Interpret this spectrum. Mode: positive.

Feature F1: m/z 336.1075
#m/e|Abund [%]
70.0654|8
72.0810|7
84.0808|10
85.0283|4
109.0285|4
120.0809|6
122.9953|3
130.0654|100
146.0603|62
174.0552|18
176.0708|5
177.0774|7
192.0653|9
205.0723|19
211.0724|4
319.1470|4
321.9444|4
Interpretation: Best ion formula, uncertain: C16H18NO7+. Retention time: 2.0 min.
Fragment ions: 192.0653 = C10H10NO3+ | 176.0708 = C10H10NO2+ | 174.0552 = C10H8NO2+ | 146.0603 = C9H8NO+ | 130.0654 = C9H8N+ | 120.0809 = C8H10N+ | 85.0283 = C4H5O2+ | 84.0808 = C5H10N+ | 72.0810 = C4H10N+ | 70.0654 = C4H8N+

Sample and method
Source: Homo sapiens
MS platform: Q Exactive
Study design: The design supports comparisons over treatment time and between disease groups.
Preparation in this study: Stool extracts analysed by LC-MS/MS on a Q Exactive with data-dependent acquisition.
This injection: material: feces; clinical group: Crohn's disease; time: week 6
Data set: Untargeted Metabolomics Samples UCSD
Keywords: untargeted metabolomics, LCMS
Repository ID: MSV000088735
